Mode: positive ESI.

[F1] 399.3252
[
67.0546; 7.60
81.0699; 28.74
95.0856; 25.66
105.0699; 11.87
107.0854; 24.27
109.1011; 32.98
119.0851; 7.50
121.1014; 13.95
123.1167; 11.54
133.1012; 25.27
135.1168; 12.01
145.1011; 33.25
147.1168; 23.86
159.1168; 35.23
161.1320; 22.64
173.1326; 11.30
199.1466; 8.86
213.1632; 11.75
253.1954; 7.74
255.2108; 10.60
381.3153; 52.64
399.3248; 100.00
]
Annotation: Composition C27H43O2+; not identified further. Confidence 1.00. It comes off at 5.0 min.
Fragment ions: 67.0546 C5H7+; 81.0699 C6H9+; 95.0856 C7H11+; 105.0699 C8H9+; 107.0854 C8H11+; 109.1011 C8H13+; 119.0851 C9H11+; 121.1014 C9H13+; 123.1167 C9H15+; 133.1012 C10H13+; 135.1168 C10H15+; 145.1011 C11H13+; 147.1168 C11H15+; 159.1168 C12H15+; 161.1320 C12H17+; 173.1326 C13H17+; 213.1632 C16H21+; 253.1954 C19H25+; 255.2108 C19H27+; 381.3153 C27H41O+ loss of H2O; 399.3248 C27H43O2+ precursor

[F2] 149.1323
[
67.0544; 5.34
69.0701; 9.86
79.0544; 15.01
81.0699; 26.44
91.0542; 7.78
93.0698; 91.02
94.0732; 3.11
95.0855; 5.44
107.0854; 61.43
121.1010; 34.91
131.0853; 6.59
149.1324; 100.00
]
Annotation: Composition C11H17+; not identified further. Confidence 1.00. It comes off at 4.9 min.
Fragment ions: 67.0544 C5H7+ loss of C6H10; 69.0701 C5H9+ loss of C6H8; 79.0544 C6H7+ loss of C5H10; 81.0699 C6H9+ loss of C5H8; 91.0542 C7H7+ loss of C4H10; 93.0698 C7H9+ loss of C4H8; 95.0855 C7H11+ loss of C4H6; 107.0854 C8H11+ loss of C3H6; 121.1010 C9H13+ loss of C2H4; 149.1324 C11H17+ precursor

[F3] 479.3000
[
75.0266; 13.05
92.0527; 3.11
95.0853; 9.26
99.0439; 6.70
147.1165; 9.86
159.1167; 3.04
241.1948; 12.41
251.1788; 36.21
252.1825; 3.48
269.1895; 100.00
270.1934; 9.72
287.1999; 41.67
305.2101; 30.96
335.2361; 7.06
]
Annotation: Ion C27H43O7+, likely [M+H]+ of C27H42O7; structure open. Class: Steroids and steroid derivatives. Confidence 0.97. It comes off at 4.8 min.
Fragment ions: 95.0853 C7H11+; 99.0439 C5H7O2+; 147.1165 C11H15+; 241.1948 C18H25+; 251.1788 C19H23+; 269.1895 C19H25O+; 287.1999 C19H27O2+; 305.2101 C19H29O3+; 335.2361 C24H31O+

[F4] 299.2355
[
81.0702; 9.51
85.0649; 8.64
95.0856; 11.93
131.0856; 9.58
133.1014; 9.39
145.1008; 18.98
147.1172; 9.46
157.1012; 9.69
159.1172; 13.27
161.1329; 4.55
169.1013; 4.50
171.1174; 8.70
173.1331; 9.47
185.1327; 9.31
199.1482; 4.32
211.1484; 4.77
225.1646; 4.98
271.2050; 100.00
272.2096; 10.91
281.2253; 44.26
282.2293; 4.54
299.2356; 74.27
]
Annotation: Composition C21H31O+; not identified further. Class: Steroids and steroid derivatives. Confidence 1.00. It comes off at 4.6 min.
Fragment ions: 81.0702 C6H9+; 85.0649 C5H9O+; 95.0856 C7H11+; 131.0856 C10H11+; 133.1014 C10H13+; 145.1008 C11H13+; 147.1172 C11H15+; 157.1012 C12H13+; 159.1172 C12H15+; 161.1329 C12H17+; 169.1013 C13H13+; 171.1174 C13H15+; 173.1331 C13H17+; 185.1327 C14H17+; 199.1482 C15H19+; 211.1484 C16H19+ loss of C5H12O; 271.2050 C19H27O+ loss of C2H4; 281.2253 C21H29+ loss of H2O; 299.2356 C21H31O+ precursor
Structure candidates, most likely first: 5beta-pregnan-3,20-dione, CC(=O)C1CCC2C3CCC4CC(=O)CCC4(C)C3CCC12C as [M+H-H2O]+ (36%); CC1=CCC2=C3CCC4CC(=O)CCC4(C)C3CCC2(C)C1 as [M+H]+ (4%); C=C=C1CCC2C3CC=C4CC(O)CCC4(C)C3CCC12C as [M+H]+ (4%); none of these (56%)

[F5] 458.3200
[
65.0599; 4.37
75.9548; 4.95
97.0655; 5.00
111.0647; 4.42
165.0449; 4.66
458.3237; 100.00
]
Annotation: Unknown. It comes off at 5.0 min.

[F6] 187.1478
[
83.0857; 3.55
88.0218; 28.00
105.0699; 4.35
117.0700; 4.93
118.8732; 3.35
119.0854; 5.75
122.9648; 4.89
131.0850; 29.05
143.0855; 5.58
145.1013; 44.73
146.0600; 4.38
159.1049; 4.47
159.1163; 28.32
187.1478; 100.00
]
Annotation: Composition C14H19+; not identified further. Confidence 1.00. It comes off at 5.1 min.
Fragment ions: 83.0857 C6H11+; 105.0699 C8H9+ loss of C6H10; 117.0700 C9H9+ loss of C5H10; 119.0854 C9H11+ loss of C5H8; 131.0850 C10H11+ loss of C4H8; 143.0855 C11H11+ loss of C3H8; 145.1013 C11H13+ loss of C3H6; 159.1163 C12H15+ loss of C2H4; 187.1478 C14H19+ precursor

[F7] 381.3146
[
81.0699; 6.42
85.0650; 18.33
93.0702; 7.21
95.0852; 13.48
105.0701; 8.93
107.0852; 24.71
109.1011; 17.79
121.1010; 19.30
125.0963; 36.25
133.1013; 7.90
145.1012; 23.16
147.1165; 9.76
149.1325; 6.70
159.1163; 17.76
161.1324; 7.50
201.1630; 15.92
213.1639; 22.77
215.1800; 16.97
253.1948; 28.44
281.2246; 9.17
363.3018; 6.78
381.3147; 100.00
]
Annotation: Composition C27H41O+; not identified further. Class: Steroids and steroid derivatives. Confidence 1.00. It comes off at 4.8 min.
Fragment ions: 81.0699 C6H9+; 85.0650 C5H9O+; 93.0702 C7H9+; 95.0852 C7H11+; 105.0701 C8H9+; 107.0852 C8H11+; 109.1011 C8H13+; 121.1010 C9H13+; 125.0963 C8H13O+; 133.1013 C10H13+; 145.1012 C11H13+; 147.1165 C11H15+; 149.1325 C11H17+; 159.1163 C12H15+; 161.1324 C12H17+; 201.1630 C15H21+; 213.1639 C16H21+; 215.1800 C16H23+; 253.1948 C19H25+; 381.3147 C27H41O+ precursor

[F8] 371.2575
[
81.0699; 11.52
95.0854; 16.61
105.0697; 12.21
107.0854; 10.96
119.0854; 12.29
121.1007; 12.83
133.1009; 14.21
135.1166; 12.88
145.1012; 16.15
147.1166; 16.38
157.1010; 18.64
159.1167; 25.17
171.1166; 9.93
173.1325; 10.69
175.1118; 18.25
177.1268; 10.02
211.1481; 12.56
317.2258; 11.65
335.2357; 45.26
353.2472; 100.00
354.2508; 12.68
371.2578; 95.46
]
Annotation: Composition C24H35O3+; not identified further. Class: Steroids and steroid derivatives. Confidence 1.00. It comes off at 4.8 min.
Fragment ions: 81.0699 C6H9+; 95.0854 C7H11+; 105.0697 C8H9+; 107.0854 C8H11+; 119.0854 C9H11+; 121.1007 C9H13+; 133.1009 C10H13+; 135.1166 C10H15+; 145.1012 C11H13+; 147.1166 C11H15+; 157.1010 C12H13+; 159.1167 C12H15+; 171.1166 C13H15+; 173.1325 C13H17+; 175.1118 C12H15O+; 177.1268 C12H17O+; 211.1481 C16H19+; 317.2258 C24H29+ loss of 3 H2O; 335.2357 C24H31O+ loss of 2 H2O; 353.2472 C24H33O2+ loss of H2O; 371.2578 C24H35O3+ precursor

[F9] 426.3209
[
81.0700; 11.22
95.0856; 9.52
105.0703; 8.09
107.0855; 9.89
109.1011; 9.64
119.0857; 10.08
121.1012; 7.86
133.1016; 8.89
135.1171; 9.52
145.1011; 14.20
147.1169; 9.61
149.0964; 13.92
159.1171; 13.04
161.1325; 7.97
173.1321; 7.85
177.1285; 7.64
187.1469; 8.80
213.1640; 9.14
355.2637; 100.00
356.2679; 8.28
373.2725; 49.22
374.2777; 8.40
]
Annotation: Level 3: C24H40O5 | [M+NH4]+ | cholic acid or isomer | C12CCC(C(C)CCC(=O)O)C1(C)C(O)CC1C2C(O)CC2CC(O)CCC21C. It comes off at 4.9 min.
Fragment ions: 81.0700 C6H9+; 95.0856 C7H11+; 105.0703 C8H9+; 107.0855 C8H11+; 109.1011 C8H13+; 119.0857 C9H11+; 121.1012 C9H13+; 133.1016 C10H13+; 145.1011 C11H13+; 147.1169 C11H15+; 159.1171 C12H15+; 161.1325 C12H17+; 173.1321 C13H17+; 187.1469 C14H19+; 213.1640 C16H21+; 355.2637 C24H35O2+ loss of H9NO3; 373.2725 C24H37O3+ loss of 2 H2O + NH3

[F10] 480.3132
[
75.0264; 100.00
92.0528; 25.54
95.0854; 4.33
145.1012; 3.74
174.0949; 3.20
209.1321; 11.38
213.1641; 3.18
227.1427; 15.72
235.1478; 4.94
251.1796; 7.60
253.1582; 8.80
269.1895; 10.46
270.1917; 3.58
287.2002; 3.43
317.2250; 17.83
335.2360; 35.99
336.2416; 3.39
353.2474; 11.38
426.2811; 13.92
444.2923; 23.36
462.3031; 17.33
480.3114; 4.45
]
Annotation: Composition C27H46NO4S+; not identified further. Confidence 1.00. It comes off at 4.8 min.
Fragment ions: 75.0264 C3H7S+; 92.0528 C3H10NS+; 95.0854 C7H11+; 209.1321 C16H17+; 227.1427 C16H19O+; 235.1478 C18H19+; 251.1796 C19H23+; 253.1582 C18H21O+; 269.1895 C19H25O+; 317.2250 C24H29+; 335.2360 C24H31O+; 353.2474 C24H33O2+; 426.2811 C27H40NOS+ loss of 3 H2O; 444.2923 C27H42NO2S+ loss of 2 H2O; 462.3031 C27H44NO3S+ loss of H2O; 480.3114 C27H46NO4S+ precursor

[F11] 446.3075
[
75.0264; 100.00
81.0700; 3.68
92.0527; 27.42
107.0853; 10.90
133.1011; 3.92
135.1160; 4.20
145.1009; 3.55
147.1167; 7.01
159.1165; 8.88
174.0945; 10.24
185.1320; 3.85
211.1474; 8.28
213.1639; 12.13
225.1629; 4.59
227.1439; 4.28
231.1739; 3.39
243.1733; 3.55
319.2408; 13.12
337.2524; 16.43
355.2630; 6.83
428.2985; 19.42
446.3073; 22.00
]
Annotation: Tentative composition C27H44NO2S+. Confidence 0.72. It comes off at 4.6 min.
Fragment ions: 75.0264 C3H7S+; 92.0527 C3H10NS+; 107.0853 C8H11+; 135.1160 C10H15+; 147.1167 C11H15+; 159.1165 C12H15+; 174.0945 C8H16NOS+; 211.1474 C16H19+; 213.1639 C16H21+; 225.1629 C17H21+; 319.2408 C24H31+; 337.2524 C24H33O+; 355.2630 C24H35O2+ loss of C3H9NS; 428.2985 C27H42NOS+ loss of H2O; 446.3073 C27H44NO2S+ precursor
Structure candidates, most likely first: CSCCNC(=O)CCC(C)C1CCC2C3C(O)C(O)C4CC(O)CCC4(C)C3CCC12C as [M+H-2H2O]+ (17%); CSCCNC(=O)CCC(C)C1CCC2C3C(O)CC4CC(=O)CCC4(C)C3CCC12C as [M+H-H2O]+ (in silico) (6%); none of these (77%)

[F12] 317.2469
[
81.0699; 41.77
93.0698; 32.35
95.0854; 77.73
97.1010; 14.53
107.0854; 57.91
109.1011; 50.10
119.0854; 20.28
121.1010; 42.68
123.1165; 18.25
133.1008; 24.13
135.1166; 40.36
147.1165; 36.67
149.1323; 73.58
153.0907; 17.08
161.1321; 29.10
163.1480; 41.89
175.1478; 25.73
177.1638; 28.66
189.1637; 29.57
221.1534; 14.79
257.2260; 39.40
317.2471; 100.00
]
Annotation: Composition C21H33O2+; not identified further. Confidence 1.00. It comes off at 4.9 min.
Fragment ions: 81.0699 C6H9+; 93.0698 C7H9+; 95.0854 C7H11+; 97.1010 C7H13+; 107.0854 C8H11+; 109.1011 C8H13+; 119.0854 C9H11+; 121.1010 C9H13+; 123.1165 C9H15+; 133.1008 C10H13+; 135.1166 C10H15+; 147.1165 C11H15+; 149.1323 C11H17+; 153.0907 C9H13O2+; 161.1321 C12H17+; 163.1480 C12H19+; 175.1478 C13H19+; 177.1638 C13H21+; 189.1637 C14H21+; 221.1534 C14H21O2+ loss of C7H12; 257.2260 C19H29+ loss of C2H4O2; 317.2471 C21H33O2+ precursor

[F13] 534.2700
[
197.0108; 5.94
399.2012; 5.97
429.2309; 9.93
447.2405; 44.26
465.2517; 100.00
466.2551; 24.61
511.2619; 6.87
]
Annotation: Unassigned. It comes off at 4.7 min.

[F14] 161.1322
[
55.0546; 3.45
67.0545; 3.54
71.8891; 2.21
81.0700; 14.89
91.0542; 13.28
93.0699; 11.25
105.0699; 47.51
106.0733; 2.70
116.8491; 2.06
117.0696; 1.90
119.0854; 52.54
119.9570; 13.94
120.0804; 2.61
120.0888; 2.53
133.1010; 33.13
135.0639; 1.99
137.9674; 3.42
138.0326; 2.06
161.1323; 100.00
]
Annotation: Composition C12H17+; not identified further. Confidence 0.99. It comes off at 5.1 min.
Fragment ions: 55.0546 C4H7+; 67.0545 C5H7+ loss of C7H10; 81.0700 C6H9+ loss of C6H8; 91.0542 C7H7+ loss of C5H10; 93.0699 C7H9+ loss of C5H8; 105.0699 C8H9+ loss of C4H8; 119.0854 C9H11+ loss of C3H6; 133.1010 C10H13+ loss of C2H4; 161.1323 C12H17+ precursor

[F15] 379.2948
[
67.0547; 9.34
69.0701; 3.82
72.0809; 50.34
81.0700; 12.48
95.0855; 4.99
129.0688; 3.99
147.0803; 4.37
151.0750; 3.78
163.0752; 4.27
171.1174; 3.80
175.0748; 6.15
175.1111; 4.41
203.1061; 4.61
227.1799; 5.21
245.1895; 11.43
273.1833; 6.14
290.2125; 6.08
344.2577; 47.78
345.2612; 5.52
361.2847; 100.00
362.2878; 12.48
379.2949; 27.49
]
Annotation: Ion C22H39N2O3+, likely [M+H]+ of C22H38N2O3; structure open. Confidence 0.90. It comes off at 4.6 min.
Fragment ions: 67.0547 C5H7+; 72.0809 C4H10N+; 81.0700 C6H9+; 95.0855 C7H11+; 147.0803 C10H11O+; 163.0752 C10H11O2+; 175.0748 C11H11O2+; 175.1111 C12H15O+; 203.1061 C13H15O2+; 245.1895 C17H25O+; 344.2577 C22H34NO2+ loss of H2O + NH3; 361.2847 C22H37N2O2+ loss of H2O; 379.2949 C22H39N2O3+ precursor

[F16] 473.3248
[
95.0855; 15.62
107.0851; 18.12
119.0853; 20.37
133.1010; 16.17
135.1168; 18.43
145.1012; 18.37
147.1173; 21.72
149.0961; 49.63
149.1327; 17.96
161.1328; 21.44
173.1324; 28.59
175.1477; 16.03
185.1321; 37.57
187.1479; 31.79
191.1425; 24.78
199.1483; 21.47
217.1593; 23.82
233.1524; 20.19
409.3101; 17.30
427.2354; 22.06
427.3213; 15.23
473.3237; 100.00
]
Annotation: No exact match. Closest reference: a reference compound, C=C(C)C1CCC2(C(=O)O)CCC3(C)C(CCC4C5(C)CCC(=O)C(C)(C)C5C(O)CC43C)C12 ([M+H]+ 471.3469), shifted by +1.9793 (+O -CH2). Likely C29H44O5, observed as [M+H]+. The formula is firmer than the structure. It comes off at 4.9 min.
Fragment ions: 95.0855 C7H11+; 107.0851 C8H11+; 119.0853 C9H11+; 133.1010 C10H13+; 135.1168 C10H15+; 145.1012 C11H13+; 147.1173 C11H15+; 149.0961 C10H13O+; 149.1327 C11H17+; 161.1328 C12H17+; 173.1324 C13H17+; 175.1477 C13H19+; 185.1321 C14H17+; 187.1479 C14H19+; 191.1425 C13H19O+; 199.1483 C15H19+; 217.1593 C15H21O+; 233.1524 C15H21O2+; 409.3101 C28H41O2+ loss of CH2O2 + H2O; 473.3237 C29H45O5+ precursor

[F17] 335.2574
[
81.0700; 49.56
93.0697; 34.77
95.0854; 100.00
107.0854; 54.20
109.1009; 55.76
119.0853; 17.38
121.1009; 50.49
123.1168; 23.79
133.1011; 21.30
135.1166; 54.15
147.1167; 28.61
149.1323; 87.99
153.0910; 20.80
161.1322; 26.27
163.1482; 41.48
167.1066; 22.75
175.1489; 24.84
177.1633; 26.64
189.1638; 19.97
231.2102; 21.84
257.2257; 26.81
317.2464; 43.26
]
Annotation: Composition C21H35O3+; not identified further. Confidence 1.00. It comes off at 4.9 min.
Fragment ions: 81.0700 C6H9+; 93.0697 C7H9+; 95.0854 C7H11+; 107.0854 C8H11+; 109.1009 C8H13+; 119.0853 C9H11+; 121.1009 C9H13+; 123.1168 C9H15+; 133.1011 C10H13+; 135.1166 C10H15+; 147.1167 C11H15+; 149.1323 C11H17+; 153.0910 C9H13O2+; 161.1322 C12H17+; 163.1482 C12H19+; 167.1066 C10H15O2+; 175.1489 C13H19+; 177.1633 C13H21+; 189.1638 C14H21+; 231.2102 C17H27+; 257.2257 C19H29+ loss of C2H6O3; 317.2464 C21H33O2+ loss of H2O

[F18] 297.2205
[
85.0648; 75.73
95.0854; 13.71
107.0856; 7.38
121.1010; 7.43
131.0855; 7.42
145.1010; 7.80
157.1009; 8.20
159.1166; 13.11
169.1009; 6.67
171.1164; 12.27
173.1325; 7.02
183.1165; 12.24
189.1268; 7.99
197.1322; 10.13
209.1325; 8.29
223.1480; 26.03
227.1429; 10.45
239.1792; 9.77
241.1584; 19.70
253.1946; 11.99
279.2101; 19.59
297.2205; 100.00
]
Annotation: Composition C21H29O+; not identified further. Confidence 0.96. It comes off at 5.0 min.
Fragment ions: 85.0648 C5H9O+; 95.0854 C7H11+; 107.0856 C8H11+; 121.1010 C9H13+; 131.0855 C10H11+; 145.1010 C11H13+; 157.1009 C12H13+; 159.1166 C12H15+; 169.1009 C13H13+; 171.1164 C13H15+; 173.1325 C13H17+; 183.1165 C14H15+; 189.1268 C13H17O+; 197.1322 C15H17+; 209.1325 C16H17+ loss of C5H12O; 223.1480 C17H19+ loss of C4H10O; 227.1429 C16H19O+ loss of C5H10; 239.1792 C18H23+ loss of C3H6O; 241.1584 C17H21O+ loss of C4H8; 253.1946 C19H25+ loss of C2H4O; 279.2101 C21H27+ loss of H2O; 297.2205 C21H29O+ precursor

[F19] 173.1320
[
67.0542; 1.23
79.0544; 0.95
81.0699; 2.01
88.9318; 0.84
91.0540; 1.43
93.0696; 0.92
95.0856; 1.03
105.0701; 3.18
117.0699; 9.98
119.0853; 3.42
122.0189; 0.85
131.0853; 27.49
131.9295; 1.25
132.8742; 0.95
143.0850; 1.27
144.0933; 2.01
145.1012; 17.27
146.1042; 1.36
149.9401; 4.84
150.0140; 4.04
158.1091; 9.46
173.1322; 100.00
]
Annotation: Composition C13H17+; not identified further. Confidence 1.00. It comes off at 4.5 min.
Fragment ions: 67.0542 C5H7+; 81.0699 C6H9+ loss of C7H8; 91.0540 C7H7+ loss of C6H10; 105.0701 C8H9+ loss of C5H8; 117.0699 C9H9+ loss of C4H8; 119.0853 C9H11+ loss of C4H6; 131.0853 C10H11+ loss of C3H6; 143.0850 C11H11+ loss of C2H6; 145.1012 C11H13+ loss of C2H4; 158.1091 C12H14+•; 173.1322 C13H17+ precursor
Structure candidates, most likely first: 4,6,7-trimethyl-1,2,3,4-tetrahydronaphthalen-1-ol, Cc1cc2c(cc1C)C(O)CCC2C as [M+H-H2O]+ (10%); 2,2,4,7-tetramethyl-1,3-dihydroinden-1-ol, Cc1ccc(C)c2c1CC(C)(C)C2O as [M+H-H2O]+ (4%); 1,1,6-Trimethyl-1,2-dihydronaphthalene, Cc1ccc2c(c1)C=CCC2(C)C as [M+H]+ (3%); none of these (83%)

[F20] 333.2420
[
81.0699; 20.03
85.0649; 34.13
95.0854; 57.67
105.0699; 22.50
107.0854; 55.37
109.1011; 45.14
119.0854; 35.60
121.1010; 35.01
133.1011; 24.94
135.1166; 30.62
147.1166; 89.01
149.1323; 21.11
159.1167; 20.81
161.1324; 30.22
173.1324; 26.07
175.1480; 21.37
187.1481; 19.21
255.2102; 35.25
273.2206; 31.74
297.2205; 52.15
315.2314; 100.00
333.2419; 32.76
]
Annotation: Composition C21H33O3+; not identified further. Confidence 1.00. It comes off at 5.0 min.
Fragment ions: 81.0699 C6H9+; 85.0649 C5H9O+; 95.0854 C7H11+; 105.0699 C8H9+; 107.0854 C8H11+; 109.1011 C8H13+; 119.0854 C9H11+; 121.1010 C9H13+; 133.1011 C10H13+; 135.1166 C10H15+; 147.1166 C11H15+; 149.1323 C11H17+; 159.1167 C12H15+; 161.1324 C12H17+; 173.1324 C13H17+; 175.1480 C13H19+; 187.1481 C14H19+; 255.2102 C19H27+ loss of C2H6O3; 273.2206 C19H29O+ loss of C2H4O2; 297.2205 C21H29O+ loss of 2 H2O; 315.2314 C21H31O2+ loss of H2O; 333.2419 C21H33O3+ precursor

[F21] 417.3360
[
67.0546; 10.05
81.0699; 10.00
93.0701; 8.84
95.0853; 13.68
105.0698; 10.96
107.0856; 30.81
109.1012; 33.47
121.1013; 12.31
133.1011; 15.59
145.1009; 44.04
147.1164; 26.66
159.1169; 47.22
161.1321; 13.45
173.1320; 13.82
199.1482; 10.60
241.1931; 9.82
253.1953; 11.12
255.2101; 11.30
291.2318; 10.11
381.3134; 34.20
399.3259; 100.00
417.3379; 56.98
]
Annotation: Composition C27H45O3+; not identified further. Class: Steroids and steroid derivatives. Confidence 1.00. It comes off at 5.0 min.
Fragment ions: 67.0546 C5H7+; 81.0699 C6H9+; 93.0701 C7H9+; 95.0853 C7H11+; 105.0698 C8H9+; 107.0856 C8H11+; 109.1012 C8H13+; 121.1013 C9H13+; 133.1011 C10H13+; 145.1009 C11H13+; 147.1164 C11H15+; 159.1169 C12H15+; 161.1321 C12H17+; 173.1320 C13H17+; 199.1482 C15H19+; 255.2101 C19H27+; 291.2318 C19H31O2+; 381.3134 C27H41O+ loss of 2 H2O; 399.3259 C27H43O2+ loss of H2O; 417.3379 C27H45O3+ precursor

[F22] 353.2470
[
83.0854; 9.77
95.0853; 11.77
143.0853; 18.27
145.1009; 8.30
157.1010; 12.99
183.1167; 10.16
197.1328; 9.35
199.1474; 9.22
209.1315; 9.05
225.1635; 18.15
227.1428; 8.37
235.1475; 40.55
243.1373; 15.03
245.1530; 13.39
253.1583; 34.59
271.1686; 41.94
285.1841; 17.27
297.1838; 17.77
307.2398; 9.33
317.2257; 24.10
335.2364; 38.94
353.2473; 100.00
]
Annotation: Composition C24H33O2+; not identified further. Class: Steroids and steroid derivatives. Confidence 0.99. It comes off at 4.6 min.
Fragment ions: 83.0854 C6H11+; 95.0853 C7H11+; 143.0853 C11H11+; 145.1009 C11H13+; 157.1010 C12H13+; 183.1167 C14H15+; 197.1328 C15H17+; 199.1474 C15H19+; 209.1315 C16H17+; 225.1635 C17H21+; 227.1428 C16H19O+; 235.1475 C18H19+; 243.1373 C16H19O2+; 245.1530 C16H21O2+; 253.1583 C18H21O+; 271.1686 C18H23O2+ loss of C6H10; 285.1841 C19H25O2+ loss of C5H8; 297.1838 C20H25O2+ loss of C4H8; 317.2257 C24H29+ loss of 2 H2O; 335.2364 C24H31O+ loss of H2O; 353.2473 C24H33O2+ precursor

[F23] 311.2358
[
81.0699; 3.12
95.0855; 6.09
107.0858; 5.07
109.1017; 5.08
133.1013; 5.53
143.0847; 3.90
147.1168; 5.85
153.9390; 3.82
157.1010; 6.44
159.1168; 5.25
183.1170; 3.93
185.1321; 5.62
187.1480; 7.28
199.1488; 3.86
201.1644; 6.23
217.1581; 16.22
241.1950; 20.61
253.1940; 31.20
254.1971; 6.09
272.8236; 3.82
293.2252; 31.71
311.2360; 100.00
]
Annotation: Composition C22H31O+; not identified further. Confidence 0.99. It comes off at 4.5 min.
Fragment ions: 81.0699 C6H9+; 95.0855 C7H11+; 107.0858 C8H11+; 109.1017 C8H13+; 133.1013 C10H13+; 143.0847 C11H11+; 147.1168 C11H15+; 157.1010 C12H13+; 159.1168 C12H15+; 183.1170 C14H15+; 185.1321 C14H17+; 187.1480 C14H19+; 199.1488 C15H19+; 201.1644 C15H21+; 217.1581 C15H21O+ loss of C7H10; 241.1950 C18H25+ loss of C4H6O; 253.1940 C19H25+ loss of C3H6O; 293.2252 C22H29+ loss of H2O; 311.2360 C22H31O+ precursor

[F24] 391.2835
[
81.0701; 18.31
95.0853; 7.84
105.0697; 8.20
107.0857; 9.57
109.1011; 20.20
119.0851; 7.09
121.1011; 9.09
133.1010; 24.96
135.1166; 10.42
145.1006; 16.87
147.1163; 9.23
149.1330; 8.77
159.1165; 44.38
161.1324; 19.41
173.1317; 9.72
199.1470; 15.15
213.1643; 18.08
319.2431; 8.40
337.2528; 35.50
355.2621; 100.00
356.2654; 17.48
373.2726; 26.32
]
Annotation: Composition C24H39O4+; not identified further. Class: Steroids and steroid derivatives. Confidence 1.00. It comes off at 4.6 min.
Fragment ions: 81.0701 C6H9+; 95.0853 C7H11+; 105.0697 C8H9+; 107.0857 C8H11+; 109.1011 C8H13+; 119.0851 C9H11+; 121.1011 C9H13+; 133.1010 C10H13+; 135.1166 C10H15+; 145.1006 C11H13+; 147.1163 C11H15+; 149.1330 C11H17+; 159.1165 C12H15+; 161.1324 C12H17+; 173.1317 C13H17+; 199.1470 C15H19+; 213.1643 C16H21+; 337.2528 C24H33O+ loss of 3 H2O; 355.2621 C24H35O2+ loss of 2 H2O; 373.2726 C24H37O3+ loss of H2O

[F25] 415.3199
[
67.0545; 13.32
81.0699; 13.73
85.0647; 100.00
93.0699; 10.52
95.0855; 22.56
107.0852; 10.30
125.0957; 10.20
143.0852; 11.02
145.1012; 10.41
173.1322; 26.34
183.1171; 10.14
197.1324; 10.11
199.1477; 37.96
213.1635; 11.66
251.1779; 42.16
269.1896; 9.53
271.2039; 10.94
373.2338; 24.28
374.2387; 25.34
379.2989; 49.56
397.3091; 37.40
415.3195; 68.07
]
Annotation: Composition C27H43O3+; not identified further. Confidence 0.99. It comes off at 4.5 min.
Fragment ions: 67.0545 C5H7+; 81.0699 C6H9+; 85.0647 C5H9O+; 93.0699 C7H9+; 95.0855 C7H11+; 107.0852 C8H11+; 125.0957 C8H13O+; 143.0852 C11H11+; 145.1012 C11H13+; 173.1322 C13H17+; 183.1171 C14H15+; 197.1324 C15H17+; 199.1477 C15H19+; 213.1635 C16H21+; 269.1896 C19H25O+; 379.2989 C27H39O+ loss of 2 H2O; 397.3091 C27H41O2+ loss of H2O; 415.3195 C27H43O3+ precursor

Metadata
Organism: Rattus norvegicus
Instrument: Q Exactive
Material: cecum
Setting: site MI
Method: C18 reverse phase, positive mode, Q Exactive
Extract: 50% MeOH
Dataset: CMI - SEED - Cecum Metabolomics
